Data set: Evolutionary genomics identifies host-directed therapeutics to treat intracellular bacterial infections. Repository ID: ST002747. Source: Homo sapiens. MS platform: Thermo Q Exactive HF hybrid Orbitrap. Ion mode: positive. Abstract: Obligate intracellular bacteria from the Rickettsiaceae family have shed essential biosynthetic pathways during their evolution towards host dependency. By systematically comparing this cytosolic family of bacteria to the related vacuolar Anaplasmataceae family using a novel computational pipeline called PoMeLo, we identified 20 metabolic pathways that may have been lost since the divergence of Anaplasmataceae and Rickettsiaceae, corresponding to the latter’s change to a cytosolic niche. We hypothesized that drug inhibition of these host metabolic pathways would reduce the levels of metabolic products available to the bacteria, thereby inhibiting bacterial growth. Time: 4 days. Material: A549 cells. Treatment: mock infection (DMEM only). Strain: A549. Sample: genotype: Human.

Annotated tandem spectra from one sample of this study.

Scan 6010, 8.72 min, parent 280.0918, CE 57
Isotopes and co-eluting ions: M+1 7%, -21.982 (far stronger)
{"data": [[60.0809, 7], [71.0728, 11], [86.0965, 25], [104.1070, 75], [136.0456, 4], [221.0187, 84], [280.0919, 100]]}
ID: The precursor loses C3H9N (trimethylamine) to 221.0187. Characteristic ions: 104.1070 choline. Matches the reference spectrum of Glycero-3-phosphocholine. Formula C8H20NO6P, ion [M+Na]+, structure C[N+](C)(C)CCOP(=O)([O-])OCC(O)CO. Regioisomers cannot be ruled out by MS2.

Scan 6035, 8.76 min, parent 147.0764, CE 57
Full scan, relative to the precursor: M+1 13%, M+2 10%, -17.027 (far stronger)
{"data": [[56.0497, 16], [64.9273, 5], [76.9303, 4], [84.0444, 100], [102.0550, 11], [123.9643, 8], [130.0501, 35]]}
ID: Assigned ions: 130.0501 C5H8NO3+, 84.0444 C4H6NO+. The ion is C5H11N2O3+. Class: Carboxylic acids and derivatives. Estimated probability 1.00.

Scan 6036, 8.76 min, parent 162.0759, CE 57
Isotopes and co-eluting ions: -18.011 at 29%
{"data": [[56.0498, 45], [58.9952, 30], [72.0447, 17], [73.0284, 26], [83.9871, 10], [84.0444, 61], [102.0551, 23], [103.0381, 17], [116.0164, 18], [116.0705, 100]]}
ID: Likely formula C6H11NO4 ([M+H]+, ion C6H12NO4+). Estimated probability 0.95.

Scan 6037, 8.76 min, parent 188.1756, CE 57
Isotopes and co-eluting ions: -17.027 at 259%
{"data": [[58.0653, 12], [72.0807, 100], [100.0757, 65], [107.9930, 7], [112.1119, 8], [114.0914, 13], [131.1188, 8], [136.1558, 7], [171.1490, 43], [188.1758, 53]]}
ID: [M+H]+, C9H21N3O, C(CCCN)NCCCNC(C)=O, N1-Acetylspermidine [level 2] Isomers are not excluded.

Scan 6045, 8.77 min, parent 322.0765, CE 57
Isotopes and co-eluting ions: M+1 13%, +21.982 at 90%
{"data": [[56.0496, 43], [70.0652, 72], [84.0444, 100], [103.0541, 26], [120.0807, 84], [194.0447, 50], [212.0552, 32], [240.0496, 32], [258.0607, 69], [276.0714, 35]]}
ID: Assigned ions: 120.0807 C8H10N+, 84.0444 C4H6NO+, 70.0652 C4H8N+. Likely formula C11H15NO10 ([M+H]+, ion C11H16NO10+). Class: Carboxylic acids and derivatives. Estimated probability 0.94.
Ranked candidates for C11H15NO10 [M+H]+: O=C(O)CCC(NC(=O)CC(O)(CC(=O)O)C(=O)O)C(=O)O, p=0.37; O=C(O)CCC(NC(=O)C(O)(CC(=O)O)CC(=O)O)C(=O)O, p=0.11; NC(CCC(=O)O)C(=O)OC(CC(=O)O)(CC(=O)O)C(=O)O, p=0.06; other, p=0.46

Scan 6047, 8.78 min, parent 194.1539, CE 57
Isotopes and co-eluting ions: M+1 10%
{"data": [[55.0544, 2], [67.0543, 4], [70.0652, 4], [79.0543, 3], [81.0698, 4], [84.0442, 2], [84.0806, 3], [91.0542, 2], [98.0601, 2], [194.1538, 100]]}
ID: Likely formula C12H19NO ([M+H]+, ion C12H20NO+). Estimated probability 0.86.
Ranked candidates for C12H19NO [M+H]+: 1-azatricyclo[7.3.1.05,13]tridecan-2-one, O=C1CCC2CCCC3CCCN1C32, p=0.15; 4-methyl-9-azatricyclo[7.3.0.03,5]dodecan-8-one, CC1C2CCC(=O)N3CCCC3CC12, p=0.06; C=CCC1CCCC(=O)N2CCCC12, p=0.05; other, p=0.74

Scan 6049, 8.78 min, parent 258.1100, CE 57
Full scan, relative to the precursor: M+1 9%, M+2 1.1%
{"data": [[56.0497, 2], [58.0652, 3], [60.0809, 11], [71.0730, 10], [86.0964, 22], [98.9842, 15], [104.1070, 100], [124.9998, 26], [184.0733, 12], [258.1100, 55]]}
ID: Putatively Glycero-3-phosphocholine (C8H20NO6P, [M+H]+): C[N+](C)(C)CCOP(=O)([O-])OCC(O)CO No standard was run, so an isomer is possible.

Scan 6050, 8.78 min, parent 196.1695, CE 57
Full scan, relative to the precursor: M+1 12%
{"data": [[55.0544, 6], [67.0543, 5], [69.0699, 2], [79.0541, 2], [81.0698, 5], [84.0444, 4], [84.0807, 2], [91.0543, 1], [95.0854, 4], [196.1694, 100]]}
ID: Assigned ions: 95.0854 C7H11+, 81.0698 C6H9+, 67.0543 C5H7+, 55.0544 C4H7+. Likely formula C12H21NO ([M+H]+, ion C12H22NO+). Estimated probability 0.75.
Ranked candidates for C12H21NO [M+H]+: 5-[(E)-oct-1-enyl]pyrrolidin-2-one, CCCCCCC=CC1CCC(=O)N1, p=0.17; other, p=0.83

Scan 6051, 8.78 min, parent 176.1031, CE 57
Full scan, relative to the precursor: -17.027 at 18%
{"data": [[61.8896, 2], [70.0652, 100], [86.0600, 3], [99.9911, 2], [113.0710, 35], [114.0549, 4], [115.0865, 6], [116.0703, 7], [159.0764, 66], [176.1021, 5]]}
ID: The precursor loses H3N (ammonia) to 159.0764. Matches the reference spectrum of Citrulline. Formula C6H13N3O3, ion [M+H]+, structure OC(=O)C(N)CCCNC(N)=O.

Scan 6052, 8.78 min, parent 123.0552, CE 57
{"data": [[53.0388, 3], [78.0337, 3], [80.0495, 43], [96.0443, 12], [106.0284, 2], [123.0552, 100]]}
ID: Peaks explained: 96.0443 C5H6NO+, 80.0495 C5H6N+, 78.0337 C5H4N+. [M+H]+, C6H6N2O, N=C(O)c1cccnc1, Nicotinamide [level 2]

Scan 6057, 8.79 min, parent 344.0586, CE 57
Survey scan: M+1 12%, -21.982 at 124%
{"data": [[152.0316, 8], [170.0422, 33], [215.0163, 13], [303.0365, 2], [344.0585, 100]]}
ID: Likely formula C11H15NO10 ([M+Na]+, ion C11H15NNaO10+). Estimated probability 0.96.
Ranked candidates for C11H15NO10 [M+Na]+: O=C(O)CCC(NC(=O)CC(O)(CC(=O)O)C(=O)O)C(=O)O, p=0.16; O=C(O)CCC(NC(=O)C(O)(CC(=O)O)CC(=O)O)C(=O)O, p=0.05; NC(CCC(=O)OC(CC(=O)O)(CC(=O)O)C(=O)O)C(=O)O, p=0.05; NC(CCC(=O)O)C(=O)OC(CC(=O)O)(CC(=O)O)C(=O)O, p=0.04; other, p=0.70

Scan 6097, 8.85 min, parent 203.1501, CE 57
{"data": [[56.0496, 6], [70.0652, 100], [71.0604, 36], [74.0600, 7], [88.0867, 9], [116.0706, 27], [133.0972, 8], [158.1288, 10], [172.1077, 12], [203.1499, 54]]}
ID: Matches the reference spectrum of Symmetric dimethylarginine. Formula C8H18N4O2, ion [M+H]+, structure CN=C(NC)NCCCC(N)C(=O)O.

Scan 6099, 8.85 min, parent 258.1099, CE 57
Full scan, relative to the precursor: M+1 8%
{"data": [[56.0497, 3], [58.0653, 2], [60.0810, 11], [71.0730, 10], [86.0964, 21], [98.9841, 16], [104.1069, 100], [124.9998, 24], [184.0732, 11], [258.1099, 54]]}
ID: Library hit: Glycero-3-phosphocholine; C8H20NO6P; [M+H]+; C[N+](C)(C)CCOP(=O)([O-])OCC(O)CO.

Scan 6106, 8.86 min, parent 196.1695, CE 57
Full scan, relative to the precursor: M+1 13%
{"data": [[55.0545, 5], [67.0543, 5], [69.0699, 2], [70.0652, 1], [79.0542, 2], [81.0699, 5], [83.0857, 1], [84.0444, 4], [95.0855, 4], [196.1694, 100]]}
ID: Likely formula C12H21NO ([M+H]+, ion C12H22NO+). Estimated probability 0.75.
Ranked candidates for C12H21NO [M+H]+: 5-[(E)-oct-1-enyl]pyrrolidin-2-one, CCCCCCC=CC1CCC(=O)N1, p=0.17; other, p=0.83

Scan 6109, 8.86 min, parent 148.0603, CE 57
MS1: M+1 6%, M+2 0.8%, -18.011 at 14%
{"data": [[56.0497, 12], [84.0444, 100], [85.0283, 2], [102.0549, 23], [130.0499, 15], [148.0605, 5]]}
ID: Assigned ions: 130.0499 C5H8NO3+, 102.0549 C4H8NO2+, 84.0444 C4H6NO+. Level 2: glutamic acid | C5H9NO4 | [M+H]+ | NC(CCC(=O)O)C(=O)O

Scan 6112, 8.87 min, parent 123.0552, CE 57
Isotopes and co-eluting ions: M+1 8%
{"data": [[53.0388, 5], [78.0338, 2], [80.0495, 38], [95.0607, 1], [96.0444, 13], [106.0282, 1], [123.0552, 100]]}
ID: C6H6N2O, seen as [M+H]+. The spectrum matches Nicotinamide, N=C(O)c1cccnc1 (MSI level 2).

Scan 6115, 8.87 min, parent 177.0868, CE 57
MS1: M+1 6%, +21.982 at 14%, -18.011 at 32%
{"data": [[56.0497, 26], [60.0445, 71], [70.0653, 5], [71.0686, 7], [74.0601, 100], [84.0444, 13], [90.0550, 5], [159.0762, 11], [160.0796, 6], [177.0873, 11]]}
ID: Likely formula C6H12N2O4 ([M+H]+, ion C6H13N2O4+). Estimated probability 0.99.
Ranked candidates for C6H12N2O4 [M+H]+: H-ser-ala-oh, CC(NC(=O)C(N)CO)C(=O)O, p=0.59; other, p=0.41

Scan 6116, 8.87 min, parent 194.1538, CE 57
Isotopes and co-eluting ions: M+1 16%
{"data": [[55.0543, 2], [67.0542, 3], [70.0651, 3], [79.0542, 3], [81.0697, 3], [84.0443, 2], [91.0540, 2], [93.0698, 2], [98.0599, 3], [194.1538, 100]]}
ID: Likely formula C12H19NO ([M+H]+, ion C12H20NO+). Estimated probability 0.85.
Ranked candidates for C12H19NO [M+H]+: 1-azatricyclo[7.3.1.05,13]tridecan-2-one, O=C1CCC2CCCC3CCCN1C32, p=0.15; 4-methyl-9-azatricyclo[7.3.0.03,5]dodecan-8-one, CC1C2CCC(=O)N3CCCC3CC12, p=0.06; C=CCC1CCCC(=O)N2CCCC12, p=0.05; other, p=0.74

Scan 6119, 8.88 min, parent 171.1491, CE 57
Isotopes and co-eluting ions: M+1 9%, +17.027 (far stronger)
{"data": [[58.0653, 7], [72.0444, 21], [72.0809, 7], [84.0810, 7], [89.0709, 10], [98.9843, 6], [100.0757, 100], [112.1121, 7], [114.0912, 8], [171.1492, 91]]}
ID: The ion is C9H19N2O+. Estimated probability 1.00.

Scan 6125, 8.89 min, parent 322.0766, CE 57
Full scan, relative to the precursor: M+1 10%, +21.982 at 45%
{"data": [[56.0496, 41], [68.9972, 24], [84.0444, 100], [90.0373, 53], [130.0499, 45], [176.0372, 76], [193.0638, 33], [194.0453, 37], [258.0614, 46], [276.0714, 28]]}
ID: Fragments: 258.0614 C10H12NO7+, 84.0444 C4H6NO+. Likely formula C11H15NO10 ([M+H]+, ion C11H16NO10+). Estimated probability 0.93.
Ranked candidates for C11H15NO10 [M+H]+: O=C(O)CCC(NC(=O)CC(O)(CC(=O)O)C(=O)O)C(=O)O, p=0.15; O=C(O)CCC(NC(=O)C(O)(CC(=O)O)CC(=O)O)C(=O)O, p=0.14; other, p=0.71

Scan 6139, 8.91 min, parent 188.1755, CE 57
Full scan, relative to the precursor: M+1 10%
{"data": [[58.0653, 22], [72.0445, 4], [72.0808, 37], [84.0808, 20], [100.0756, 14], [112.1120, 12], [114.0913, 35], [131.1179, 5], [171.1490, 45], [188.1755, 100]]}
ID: N8-Acetylspermidine, C9H21N3O, [M+H]+, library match (level 2). SMILES CC(O)=NCCCCNCCCN

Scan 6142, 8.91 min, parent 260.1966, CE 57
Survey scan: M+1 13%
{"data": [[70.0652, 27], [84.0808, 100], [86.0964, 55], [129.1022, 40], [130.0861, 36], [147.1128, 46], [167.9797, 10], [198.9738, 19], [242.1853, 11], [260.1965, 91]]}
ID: Likely formula C12H25N3O3 ([M+H]+, ion C12H26N3O3+). Class: Carboxylic acids and derivatives. Estimated probability 0.96.

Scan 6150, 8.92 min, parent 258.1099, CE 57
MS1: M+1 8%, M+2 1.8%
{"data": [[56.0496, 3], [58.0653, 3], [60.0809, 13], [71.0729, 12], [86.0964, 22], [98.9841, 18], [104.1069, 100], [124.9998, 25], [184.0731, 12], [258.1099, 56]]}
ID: Putatively Glycero-3-phosphocholine (C8H20NO6P, [M+H]+): C[N+](C)(C)CCOP(=O)([O-])OCC(O)CO

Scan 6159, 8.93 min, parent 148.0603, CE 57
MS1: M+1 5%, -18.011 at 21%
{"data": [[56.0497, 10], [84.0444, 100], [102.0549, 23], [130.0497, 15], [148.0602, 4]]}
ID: Fragments: 130.0497 C5H8NO3+, 102.0549 C4H8NO2+, 84.0444 C4H6NO+. The ion is C5H10NO4+. May be an in-source fragment. Estimated probability 1.00.

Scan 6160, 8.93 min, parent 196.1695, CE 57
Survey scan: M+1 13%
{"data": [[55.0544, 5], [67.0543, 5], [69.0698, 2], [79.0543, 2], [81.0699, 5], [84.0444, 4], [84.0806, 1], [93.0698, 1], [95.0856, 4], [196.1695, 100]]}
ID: Assigned ions: 95.0856 C7H11+, 81.0699 C6H9+, 67.0543 C5H7+, 55.0544 C4H7+. The ion is C12H22NO+. Estimated probability 1.00.

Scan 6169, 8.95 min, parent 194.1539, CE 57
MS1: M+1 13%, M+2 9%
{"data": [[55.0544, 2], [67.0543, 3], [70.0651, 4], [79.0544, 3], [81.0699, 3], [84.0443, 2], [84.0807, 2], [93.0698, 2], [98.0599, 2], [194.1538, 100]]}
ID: Likely formula C12H19NO ([M+H]+, ion C12H20NO+). Estimated probability 0.85.
Ranked candidates for C12H19NO [M+H]+: 1-azatricyclo[7.3.1.05,13]tridecan-2-one, O=C1CCC2CCCC3CCCN1C32, p=0.15; 4-methyl-9-azatricyclo[7.3.0.03,5]dodecan-8-one, CC1C2CCC(=O)N3CCCC3CC12, p=0.06; C=CCC1CCCC(=O)N2CCCC12, p=0.05; other, p=0.74

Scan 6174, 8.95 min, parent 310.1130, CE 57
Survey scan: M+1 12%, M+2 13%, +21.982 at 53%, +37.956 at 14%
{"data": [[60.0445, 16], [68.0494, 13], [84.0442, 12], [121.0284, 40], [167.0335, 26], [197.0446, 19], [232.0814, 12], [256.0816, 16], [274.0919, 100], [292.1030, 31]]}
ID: Assigned ions: 292.1030 C11H18NO8+, 274.0919 C11H16NO7+, 121.0284 C7H5O2+. N-acetylneuraminate, C11H19NO9, [M+H]+, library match (level 2). SMILES CC(=O)NC1C(O)CC(O)(C(=O)O)OC1C(O)C(O)CO The isomer Aceneuramic acid (CC(=O)NC(C(O)CC(=O)C(=O)O)C(O)C(O)C(O)CO) fits about as well.

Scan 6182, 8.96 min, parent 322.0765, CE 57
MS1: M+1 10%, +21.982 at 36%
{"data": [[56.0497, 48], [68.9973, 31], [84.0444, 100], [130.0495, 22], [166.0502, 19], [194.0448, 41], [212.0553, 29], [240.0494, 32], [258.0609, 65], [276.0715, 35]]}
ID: Peaks explained: 258.0609 C10H12NO7+, 84.0444 C4H6NO+. Likely formula C11H15NO10 ([M+H]+, ion C11H16NO10+). Class: Carboxylic acids and derivatives. Estimated probability 0.99.
Ranked candidates for C11H15NO10 [M+H]+: O=C(O)CCC(NC(=O)CC(O)(CC(=O)O)C(=O)O)C(=O)O, p=0.37; O=C(O)CCC(NC(=O)C(O)(CC(=O)O)CC(=O)O)C(=O)O, p=0.11; NC(CCC(=O)O)C(=O)OC(CC(=O)O)(CC(=O)O)C(=O)O, p=0.06; other, p=0.46

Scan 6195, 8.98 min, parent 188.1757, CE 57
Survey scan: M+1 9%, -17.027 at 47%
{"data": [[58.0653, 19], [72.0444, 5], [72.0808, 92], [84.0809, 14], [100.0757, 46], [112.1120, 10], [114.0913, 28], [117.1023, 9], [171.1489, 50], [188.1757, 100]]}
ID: Peaks explained: 171.1489 C9H19N2O+, 100.0757 C5H10NO+, 72.0808 C4H10N+. C9H21N3O, seen as [M+H]+; assigned to N8-Acetylspermidine, CC(=O)NCCCCNCCCN. Estimated probability 0.95.
Ranked candidates for C9H21N3O [M+H]+: N8-Acetylspermidine, CC(=O)NCCCCNCCCN, p=0.95; other, p=0.05

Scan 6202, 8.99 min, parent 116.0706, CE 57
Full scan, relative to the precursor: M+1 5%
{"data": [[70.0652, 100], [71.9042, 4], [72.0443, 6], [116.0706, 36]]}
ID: The ion is C5H10NO2+. Class: Carboxylic acids and derivatives. May be an in-source fragment. Estimated probability 1.00.

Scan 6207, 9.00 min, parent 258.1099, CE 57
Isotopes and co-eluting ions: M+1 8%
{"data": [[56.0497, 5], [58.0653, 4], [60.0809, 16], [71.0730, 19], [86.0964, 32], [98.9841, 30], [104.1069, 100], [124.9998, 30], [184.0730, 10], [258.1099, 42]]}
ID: Main product ions: 104.1069 C5H14NO+, 86.0964 C5H12N+. [M+H]+, C8H20NO6P, O=P([O-])(OCC[N+](C)(C)C)OCC(O)CO, Glycero-3-phosphocholine [level 2]

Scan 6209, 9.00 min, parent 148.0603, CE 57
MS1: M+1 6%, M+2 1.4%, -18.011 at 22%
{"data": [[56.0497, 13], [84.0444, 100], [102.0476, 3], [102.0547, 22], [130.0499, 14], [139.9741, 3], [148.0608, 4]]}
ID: Fragments: 130.0499 C5H8NO3+, 102.0547 C4H8NO2+, 84.0444 C4H6NO+, 56.0497 C3H6N+. The ion is C5H10NO4+. Class: Carboxylic acids and derivatives. May be an in-source fragment. Estimated probability 1.00.

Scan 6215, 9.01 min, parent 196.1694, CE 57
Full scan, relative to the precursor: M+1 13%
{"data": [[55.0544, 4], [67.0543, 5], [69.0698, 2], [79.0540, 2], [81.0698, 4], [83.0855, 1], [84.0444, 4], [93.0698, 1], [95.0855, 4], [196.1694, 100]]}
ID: Main product ions: 95.0855 C7H11+, 84.0444 C4H6NO+, 81.0698 C6H9+, 79.0540 C6H7+, 67.0543 C5H7+, 55.0544 C4H7+. The ion is C12H22NO+. Estimated probability 1.00.

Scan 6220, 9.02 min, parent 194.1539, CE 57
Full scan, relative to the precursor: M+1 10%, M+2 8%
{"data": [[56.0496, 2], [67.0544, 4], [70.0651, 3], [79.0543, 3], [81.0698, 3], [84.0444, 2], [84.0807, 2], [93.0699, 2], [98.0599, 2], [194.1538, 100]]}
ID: Likely formula C12H19NO ([M+H]+, ion C12H20NO+). Estimated probability 0.85.
Ranked candidates for C12H19NO [M+H]+: 1-azatricyclo[7.3.1.05,13]tridecan-2-one, O=C1CCC2CCCC3CCCN1C32, p=0.15; 4-methyl-9-azatricyclo[7.3.0.03,5]dodecan-8-one, CC1C2CCC(=O)N3CCCC3CC12, p=0.06; C=CCC1CCCC(=O)N2CCCC12, p=0.05; other, p=0.74

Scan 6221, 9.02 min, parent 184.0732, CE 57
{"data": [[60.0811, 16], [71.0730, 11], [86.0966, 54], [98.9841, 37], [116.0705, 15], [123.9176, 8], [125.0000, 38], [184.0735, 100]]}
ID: The ion is C5H15NO4P+. Estimated probability 1.00.

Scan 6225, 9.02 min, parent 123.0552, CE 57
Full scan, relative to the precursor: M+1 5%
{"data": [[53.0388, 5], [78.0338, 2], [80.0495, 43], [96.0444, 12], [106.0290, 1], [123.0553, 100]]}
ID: C6H6N2O, seen as [M+H]+. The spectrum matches Nicotinamide, N=C(O)c1cccnc1 (MSI level 2).

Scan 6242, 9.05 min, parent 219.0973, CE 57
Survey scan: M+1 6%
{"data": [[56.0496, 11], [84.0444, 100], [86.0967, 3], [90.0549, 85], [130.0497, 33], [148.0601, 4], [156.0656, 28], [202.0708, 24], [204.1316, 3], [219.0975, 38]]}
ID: Fragments: 202.0708 C8H12NO5+, 156.0656 C7H10NO3+, 130.0497 C5H8NO3+, 90.0549 C3H8NO2+, 84.0444 C4H6NO+, 56.0496 C3H6N+. Neutral formula C8H14N2O5 ([M+H]+); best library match Gamma-Glutamylalanine, SMILES CC(NC(=O)CCC(N)C(=O)O)C(=O)O.

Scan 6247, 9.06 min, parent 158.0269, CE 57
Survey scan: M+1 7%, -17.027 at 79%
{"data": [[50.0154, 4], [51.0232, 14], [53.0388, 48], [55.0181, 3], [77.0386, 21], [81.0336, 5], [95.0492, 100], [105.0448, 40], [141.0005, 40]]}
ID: C6H7NO2S, seen as [M+H]+. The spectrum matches Benzenesulfonamide, N=S(=O)(O)c1ccccc1 (MSI level 2).
